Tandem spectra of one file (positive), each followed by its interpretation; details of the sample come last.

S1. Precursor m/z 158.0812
{"peak_list": [[70.0654, 25, "C4H8N+ loss of C3H4O3"], [72.0810, 8, "C4H10N+ loss of C3H2O3"], [73.0287, 6, "C3H5O2+ loss of C4H7NO"], [81.0336, 9, "C5H5O+ loss of C2H7NO2"], [82.0652, 28, "C5H8N+ loss of C2H4O3"], [83.0491, 5, "C5H7O+ loss of C2H5NO2"], [84.0445, 8, "C4H6NO+ loss of C3H6O2"], [84.0809, 100, "C5H10N+ loss of C2H2O3"], [86.0601, 21, "C4H8NO+ loss of C3H4O2"], [94.0651, 18, "C6H8N+ loss of CH2O2 + H2O"], [97.0078, 10], [97.0284, 19, "C5H5O2+ loss of C2H7NO"], [98.0601, 27, "C5H8NO+ loss of C2H4O2"], [100.0757, 12, "C5H10NO+ loss of C2H2O2"], [110.0600, 55, "C6H8NO+ loss of CH4O2"], [111.0677, 9], [112.0393, 8, "C5H6NO2+ loss of C2H6O"], [112.0757, 38, "C6H10NO+ loss of CH2O2"], [122.0599, 7, "C7H8NO+ loss of 2 H2O"], [125.0025, 15], [128.0706, 8, "C6H10NO2+ loss of CH2O"], [128.9506, 9], [129.1022, 9], [130.0862, 10, "C6H12NO2+ loss of CO"], [140.0705, 31, "C7H10NO2+ loss of H2O"], [143.0576, 9], [146.9613, 11], [158.0813, 71, "precursor"]]}
Interpretation: Ion formula C7H12NO3+; adduct and structure open. Eluted at 47 s.

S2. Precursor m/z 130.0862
{"peak_list": [[70.0654, 3], [70.9800, 8], [84.0114, 6], [84.0809, 100, "C5H10N+ loss of CH2O2"], [88.9903, 14], [102.0219, 24], [107.0008, 19], [112.0061, 2], [112.1120, 2], [113.1154, 2], [120.0324, 7], [125.0113, 2], [130.0863, 28, "precursor"]]}
Interpretation: Ion formula C6H12NO2+; adduct and structure open. Likely class: Carboxylic acids and derivatives. Possibly formed in the source. Eluted at 51 s.

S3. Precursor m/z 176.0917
{"peak_list": [[70.0654, 100, "C4H8N+ loss of C3H6O4"], [71.0688, 98], [72.0811, 4], [73.0843, 6], [74.0603, 24, "C3H8NO+ loss of C4H6O3"], [84.0809, 6, "C5H10N+ loss of C2H4O4"], [85.0285, 8, "C4H5O2+ loss of C3H9NO2"], [86.0601, 57, "C4H8NO+ loss of C3H6O3"], [87.0441, 8, "C4H7O2+ loss of C3H7NO2"], [98.0601, 17, "C5H8NO+ loss of C2H6O3"], [110.0601, 8, "C6H8NO+ loss of CH6O3"], [112.0757, 5, "C6H10NO+ loss of CH2O2 + H2O"], [112.0869, 3], [113.0712, 3], [113.0904, 9], [114.0550, 3], [115.0867, 10], [116.0706, 33, "C5H10NO2+ loss of C2H4O2"], [117.0740, 57], [128.0705, 3], [130.0974, 7], [131.1014, 24], [140.0705, 12, "C7H10NO2+ loss of 2 H2O"], [158.0814, 12, "C7H12NO3+ loss of H2O"], [158.1128, 4], [159.0764, 6], [159.0959, 21], [176.0919, 44, "precursor"]]}
Interpretation: Ion formula C7H14NO4+; adduct and structure open. Eluted at 57 s.

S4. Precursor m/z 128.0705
{"peak_list": [[70.0656, 2], [71.0494, 1], [72.0447, 2], [72.0529, 1], [72.0810, 1], [80.0496, 5, "C5H6N+ loss of CH4O2"], [81.0337, 2], [82.0139, 1], [82.0369, 4], [82.0653, 69, "C5H8N+ loss of CH2O2"], [83.0492, 3, "C5H7O+ loss of CH3NO"], [84.0446, 3, "C4H6NO+ loss of C2H4O"], [86.0601, 4, "C4H8NO+ loss of C2H2O"], [86.0964, 2], [86.9928, 3], [100.0243, 17], [100.0474, 3], [100.0757, 24, "C5H10NO+ loss of CO"], [105.0033, 20], [105.9553, 3], [110.0318, 7], [110.0600, 33, "C6H8NO+ loss of H2O"], [111.0442, 3], [116.9722, 2], [118.0347, 7], [123.0138, 6], [123.9657, 3], [128.0706, 100, "precursor"]]}
Interpretation: Ion formula C6H10NO2+; adduct and structure open. Eluted at 44 s.

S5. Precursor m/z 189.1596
{"peak_list": [[84.0809, 100, "C5H10N+ loss of C4H11NO2"], [130.0863, 61, "C6H12NO2+ loss of C3H9N"], [144.1383, 3], [189.1598, 29, "precursor"]]}
Interpretation: Ion formula C9H21N2O2+; adduct and structure open. Likely class: Carboxylic acids and derivatives. Eluted at 54 s.

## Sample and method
Sample origin: Penicillium
Instrument: Q Exactive
Method: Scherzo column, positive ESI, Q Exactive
Material: fungal Filtrate
Extract: methanol-water (1:1)
Project: Tomato Endophyte Positive Mode
Repository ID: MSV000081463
